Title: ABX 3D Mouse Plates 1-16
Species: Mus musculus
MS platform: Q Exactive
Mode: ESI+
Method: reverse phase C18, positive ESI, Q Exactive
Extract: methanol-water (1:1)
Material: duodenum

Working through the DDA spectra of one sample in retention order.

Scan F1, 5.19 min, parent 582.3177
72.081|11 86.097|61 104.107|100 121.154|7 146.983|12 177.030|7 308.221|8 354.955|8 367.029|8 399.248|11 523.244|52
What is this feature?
Ion formula C35H45NNaO5+; adduct and structure open. Another ion of the same compound would help confirm this. (p = 0.92).
Peak formulas, by exact mass: 72.081 C4H10N+ | 86.097 C5H12N+ | 104.107 C5H14NO+ | 308.221 C16H31NNaO3+

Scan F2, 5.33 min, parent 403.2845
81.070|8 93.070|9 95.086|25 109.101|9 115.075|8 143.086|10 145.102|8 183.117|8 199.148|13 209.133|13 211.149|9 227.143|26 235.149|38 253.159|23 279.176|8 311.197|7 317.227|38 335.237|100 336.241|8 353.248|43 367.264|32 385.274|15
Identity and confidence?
Ion formula C25H39O4+; adduct and structure open. Likely class: Steroids and steroid derivatives. (p = 0.99).
Peak formulas, by exact mass: 81.070 C6H9+ | 93.070 C7H9+ | 95.086 C7H11+ | 109.101 C8H13+ | 115.075 C6H11O2+ | 143.086 C11H11+ | 145.102 C11H13+ | 183.117 C14H15+ | 199.148 C15H19+ | 209.133 C16H17+ loss of C9H22O4 | 211.149 C16H19+ loss of C9H20O4 | 227.143 C16H19O+ loss of C9H20O3 | 317.227 C24H29+ loss of CH10O4 | 335.237 C24H31O+ loss of CH8O3 | 353.248 C24H33O2+ loss of CH6O2 | 367.264 C25H35O2+ loss of 2 H2O | 385.274 C25H37O3+ loss of H2O

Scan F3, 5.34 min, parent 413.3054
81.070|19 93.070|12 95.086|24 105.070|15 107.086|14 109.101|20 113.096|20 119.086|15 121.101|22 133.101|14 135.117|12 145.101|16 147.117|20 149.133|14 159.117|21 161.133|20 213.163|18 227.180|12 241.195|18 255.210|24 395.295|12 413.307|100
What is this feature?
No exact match. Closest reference: Maslinic acid, CC1(C)CCC2(C(=O)O)CCC3(C)C(=CCC4C5(C)CC(O)C(O)C(C)(C)C5CCC43C)C2C1 ([M+H-H2O]+ 455.3520), shifted by -42.0470 (-C3H6). That gives C27H41O3+. Treat the relationship as a lead only.
Peak formulas, by exact mass: 81.070 C6H9+ | 93.070 C7H9+ | 95.086 C7H11+ | 105.070 C8H9+ | 107.086 C8H11+ | 109.101 C8H13+ | 119.086 C9H11+ | 121.101 C9H13+ | 133.101 C10H13+ | 135.117 C10H15+ | 145.101 C11H13+ | 147.117 C11H15+ | 149.133 C11H17+ | 159.117 C12H15+ | 161.133 C12H17+ | 213.163 C16H21+ | 227.180 C17H23+ loss of C10H18O3 | 241.195 C18H25+ loss of C9H16O3 | 255.210 C19H27+ loss of C8H14O3 | 395.295 C27H39O2+ loss of H2O | 413.307 C27H41O3+ (precursor)

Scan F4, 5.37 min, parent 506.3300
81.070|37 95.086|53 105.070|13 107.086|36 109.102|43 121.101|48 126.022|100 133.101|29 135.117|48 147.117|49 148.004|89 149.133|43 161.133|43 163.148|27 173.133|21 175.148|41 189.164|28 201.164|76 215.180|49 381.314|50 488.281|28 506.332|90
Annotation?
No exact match. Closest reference: Taurochenodeoxycholic acid, CC(CCC(O)=NCCS(=O)(=O)O)C1CCC2C3C(O)CC4CC(O)CCC4(C)C3CCC12C ([M+H-2H2O]+ 464.2829), shifted by +42.0470 (+C3H6). Ion formula C29H48NO4S+. Treat the relationship as a lead only.
Peak formulas, by exact mass: 81.070 C6H9+ | 95.086 C7H11+ | 105.070 C8H9+ | 107.086 C8H11+ | 109.102 C8H13+ | 121.101 C9H13+ | 126.022 C2H8NO3S+ | 133.101 C10H13+ | 135.117 C10H15+ | 147.117 C11H15+ | 149.133 C11H17+ | 161.133 C12H17+ | 163.148 C12H19+ | 173.133 C13H17+ | 175.148 C13H19+ | 189.164 C14H21+ | 201.164 C15H21+ | 215.180 C16H23+ | 506.332 C29H48NO4S+ (precursor)

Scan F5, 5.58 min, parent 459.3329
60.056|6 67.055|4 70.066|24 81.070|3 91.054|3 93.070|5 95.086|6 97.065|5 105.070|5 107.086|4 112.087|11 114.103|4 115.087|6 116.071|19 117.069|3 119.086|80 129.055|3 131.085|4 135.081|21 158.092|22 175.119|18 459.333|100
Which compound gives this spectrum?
C26H43N4O3+; most likely C26H42N4O3 as [M+H]+. No structure assigned. (p = 0.77).
Peak formulas, by exact mass: 67.055 C5H7+ | 70.066 C4H8N+ | 81.070 C6H9+ | 93.070 C7H9+ | 95.086 C7H11+ | 97.065 C6H9O+ | 105.070 C8H9+ | 107.086 C8H11+ | 112.087 C5H10N3+ | 114.103 C5H12N3+ | 115.087 C5H11N2O+ | 116.071 C5H10NO2+ | 119.086 C9H11+ | 131.085 C10H11+ | 135.081 C9H11O+ | 158.092 C6H12N3O2+ | 175.119 C6H15N4O2+ | 459.333 C26H43N4O3+ (precursor)

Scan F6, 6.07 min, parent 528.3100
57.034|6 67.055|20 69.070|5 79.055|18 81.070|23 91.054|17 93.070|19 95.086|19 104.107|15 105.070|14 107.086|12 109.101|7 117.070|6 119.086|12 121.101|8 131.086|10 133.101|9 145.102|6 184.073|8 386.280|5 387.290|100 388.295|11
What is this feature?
Ion formula C27H47NO7P+; adduct and structure open. Likely class: Glycerophospholipids. (p = 0.99).
Peak formulas, by exact mass: 57.034 C3H5O+ | 67.055 C5H7+ | 69.070 C5H9+ | 79.055 C6H7+ | 81.070 C6H9+ | 91.054 C7H7+ | 93.070 C7H9+ | 95.086 C7H11+ | 104.107 C5H14NO+ | 105.070 C8H9+ | 107.086 C8H11+ | 109.101 C8H13+ | 117.070 C9H9+ | 119.086 C9H11+ | 121.101 C9H13+ | 131.086 C10H11+ | 133.101 C10H13+ | 145.102 C11H13+ | 184.073 C5H15NO4P+ | 387.290 C25H39O3+ loss of C2H8NO4P

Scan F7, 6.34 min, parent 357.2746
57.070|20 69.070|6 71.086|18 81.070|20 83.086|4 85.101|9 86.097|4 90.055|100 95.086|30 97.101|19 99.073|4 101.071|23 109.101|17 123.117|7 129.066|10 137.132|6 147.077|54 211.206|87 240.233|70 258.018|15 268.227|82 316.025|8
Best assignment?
C19H37N2O4+; most likely C19H36N2O4 as [M+H]+. No structure assigned. Likely class: Carboxylic acids and derivatives. (p = 0.99).
Peak formulas, by exact mass: 57.070 C4H9+ | 69.070 C5H9+ | 71.086 C5H11+ | 81.070 C6H9+ | 83.086 C6H11+ | 85.101 C6H13+ | 90.055 C3H8NO2+ | 95.086 C7H11+ | 97.101 C7H13+ | 101.071 C4H9N2O+ | 109.101 C8H13+ | 123.117 C9H15+ | 129.066 C5H9N2O2+ | 137.132 C10H17+ | 147.077 C5H11N2O3+ | 211.206 C14H27O+ loss of C5H10N2O3 | 240.233 C15H30NO+ loss of C4H7NO3 | 268.227 C16H30NO2+ loss of C3H7NO2
Ranked candidates for C19H36N2O4 [M+H]+: CCCCCCCCCCCCCC(=O)NCC(=O)NC(C)C(=O)O (in silico), p=13% | CCCCCCCCCCCCCC(=O)NC(C)C(=O)NCC(=O)O (in silico), p=9% | none of these, p=78%

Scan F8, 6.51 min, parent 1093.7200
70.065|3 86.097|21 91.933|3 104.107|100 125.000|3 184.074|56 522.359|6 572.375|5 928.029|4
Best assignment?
Lipid LPC 19:1 (C27H54NO7P, [2M+Na]+); chains and positions are not fixed. Another ion of the same compound would help confirm this. (p = 0.91).
Peak formulas, by exact mass: 86.097 C5H12N+ | 104.107 C5H14NO+

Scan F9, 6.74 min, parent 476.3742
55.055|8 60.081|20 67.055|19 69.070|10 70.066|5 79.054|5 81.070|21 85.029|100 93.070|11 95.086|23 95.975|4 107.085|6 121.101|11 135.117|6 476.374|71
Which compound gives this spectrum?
Ion formula C29H50NO4+; adduct and structure open. Likely class: Fatty Acyls. (p = 1.00).
Peak formulas, by exact mass: 55.055 C4H7+ | 60.081 C3H10N+ | 67.055 C5H7+ | 69.070 C5H9+ | 70.066 C4H8N+ | 79.054 C6H7+ | 81.070 C6H9+ | 85.029 C4H5O2+ | 93.070 C7H9+ | 95.086 C7H11+ | 107.085 C8H11+ | 121.101 C9H13+ | 135.117 C10H15+ | 476.374 C29H50NO4+ (precursor)

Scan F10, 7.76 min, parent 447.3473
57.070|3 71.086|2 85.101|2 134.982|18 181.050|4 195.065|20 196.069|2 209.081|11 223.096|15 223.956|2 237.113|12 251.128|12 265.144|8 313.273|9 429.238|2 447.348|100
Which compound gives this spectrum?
Ion formula C28H47O4+; adduct and structure open. (p = 0.93).
Peak formulas, by exact mass: 57.070 C4H9+ | 71.086 C5H11+ | 85.101 C6H13+ | 181.050 C9H9O4+ | 195.065 C10H11O4+ | 209.081 C11H13O4+ | 223.096 C12H15O4+ | 237.113 C13H17O4+ | 251.128 C14H19O4+ loss of C14H28 | 265.144 C15H21O4+ loss of C13H26 | 313.273 C19H37O3+ loss of C9H10O | 447.348 C28H47O4+ (precursor)
Ranked candidates for C28H46O4 [M+H]+: CCCCCCCCCCCCCCCCCC1CC(=O)c2c(O)c(C)c(O)c(C)c2O1, p=7% | CCCCC=CCCCCCCCCCCCCCCCC1=C(O)C(=O)C(C)=C(O)C1=O, p=3% | CCCCC=CCCCCCCCCCCCCCCCCC1=C(O)C(=O)C=C(O)C1=O (in silico), p=3% | none of these, p=87%

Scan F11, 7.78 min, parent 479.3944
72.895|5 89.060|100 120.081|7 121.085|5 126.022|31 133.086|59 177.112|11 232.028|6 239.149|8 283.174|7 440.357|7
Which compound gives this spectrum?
C26H55O7+; most likely C26H54O7 as [M+H]+. No structure assigned. Likely class: Organooxygen compounds. (p = 0.94).
Peak formulas, by exact mass: 239.149 C10H23O6+ | 283.174 C12H27O7+ loss of C14H28
Ranked candidates for C26H54O7 [M+H]+: 3,6,9,12,15,18-Hexaoxadotriacontan-1-ol, CCCCCCCCCCCCCCOCCOCCOCCOCCOCCOCCO, p=29% | CCCCCCCCCCCCC(C)OCCOCCOCCOCCOCCOCCO (in silico), p=5% | none of these, p=66%

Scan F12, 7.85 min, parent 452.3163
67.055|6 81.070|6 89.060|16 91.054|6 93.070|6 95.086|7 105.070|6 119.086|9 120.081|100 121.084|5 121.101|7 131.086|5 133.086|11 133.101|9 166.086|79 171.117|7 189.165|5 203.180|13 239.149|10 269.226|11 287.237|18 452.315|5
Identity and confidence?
C29H42NO3+; most likely C29H41NO3 as [M+H]+. No structure assigned. Likely class: Carboxylic acids and derivatives. (p = 0.97).
Peak formulas, by exact mass: 67.055 C5H7+ | 81.070 C6H9+ | 91.054 C7H7+ | 93.070 C7H9+ | 95.086 C7H11+ | 105.070 C8H9+ | 119.086 C9H11+ | 120.081 C8H10N+ | 121.101 C9H13+ | 131.086 C10H11+ | 133.101 C10H13+ | 166.086 C9H12NO2+ | 171.117 C13H15+ | 189.165 C14H21+ | 203.180 C15H23+ | 269.226 C20H29+ loss of C9H13NO3 | 287.237 C20H31O+ loss of C9H11NO2 | 452.315 C29H42NO3+ (precursor)

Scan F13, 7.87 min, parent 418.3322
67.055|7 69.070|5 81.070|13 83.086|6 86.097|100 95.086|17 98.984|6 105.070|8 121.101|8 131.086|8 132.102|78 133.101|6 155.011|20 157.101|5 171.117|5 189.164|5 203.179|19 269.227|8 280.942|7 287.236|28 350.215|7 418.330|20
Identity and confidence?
C26H44NO3+; most likely C26H43NO3 as [M+H]+. No structure assigned. Likely class: Carboxylic acids and derivatives. (p = 0.92).
Peak formulas, by exact mass: 67.055 C5H7+ | 69.070 C5H9+ | 81.070 C6H9+ | 83.086 C6H11+ | 86.097 C5H12N+ | 95.086 C7H11+ | 105.070 C8H9+ | 121.101 C9H13+ | 131.086 C10H11+ | 132.102 C6H14NO2+ | 133.101 C10H13+ | 157.101 C12H13+ | 171.117 C13H15+ | 189.164 C14H21+ | 203.179 C15H23+ | 269.227 C20H29+ loss of C6H15NO3 | 287.236 C20H31O+ loss of C6H13NO2 | 418.330 C26H44NO3+ (precursor)

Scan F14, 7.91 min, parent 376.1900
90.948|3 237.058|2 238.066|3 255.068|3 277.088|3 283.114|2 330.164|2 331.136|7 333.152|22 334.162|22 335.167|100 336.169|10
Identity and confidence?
Unassigned.

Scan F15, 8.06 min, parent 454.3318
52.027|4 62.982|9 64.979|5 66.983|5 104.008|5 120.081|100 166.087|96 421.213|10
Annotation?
C29H44NO3+; most likely C29H43NO3 as [M+H]+. No structure assigned. Likely class: Carboxylic acids and derivatives. (p = 0.92).
Peak formulas, by exact mass: 120.081 C8H10N+ | 166.087 C9H12NO2+

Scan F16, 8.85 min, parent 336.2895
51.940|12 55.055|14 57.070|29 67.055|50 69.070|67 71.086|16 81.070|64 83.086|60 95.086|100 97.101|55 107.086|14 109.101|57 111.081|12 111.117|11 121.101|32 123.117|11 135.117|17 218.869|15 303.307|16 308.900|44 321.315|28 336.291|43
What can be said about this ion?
Ion formula C21H38NO2+; adduct and structure open. (p = 0.96).
Peak formulas, by exact mass: 55.055 C4H7+ | 57.070 C4H9+ | 67.055 C5H7+ | 69.070 C5H9+ | 71.086 C5H11+ | 81.070 C6H9+ | 83.086 C6H11+ | 95.086 C7H11+ | 97.101 C7H13+ | 107.086 C8H11+ | 109.101 C8H13+ | 111.081 C7H11O+ | 111.117 C8H15+ | 121.101 C9H13+ | 123.117 C9H15+ | 135.117 C10H15+ | 336.291 C21H38NO2+ (precursor)

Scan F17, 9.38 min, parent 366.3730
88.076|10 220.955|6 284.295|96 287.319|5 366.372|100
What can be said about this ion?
Ion formula C24H48NO+; adduct and structure open. (p = 0.99).
Peak formulas, by exact mass: 88.076 C4H10NO+ | 284.295 C18H38NO+ loss of C6H10 | 366.372 C24H48NO+ (precursor)
Ranked candidates for C24H47NO [M+H]+: N-cyclohexyloctadecanamide, CCCCCCCCCCCCCCCCCC(=O)NC1CCCCC1, p=22% | N-(3-ethylcyclobutyl)octadecanamide, CCCCCCCCCCCCCCCCCC(=O)NC1CC(CC)C1, p=6% | none of these, p=72%
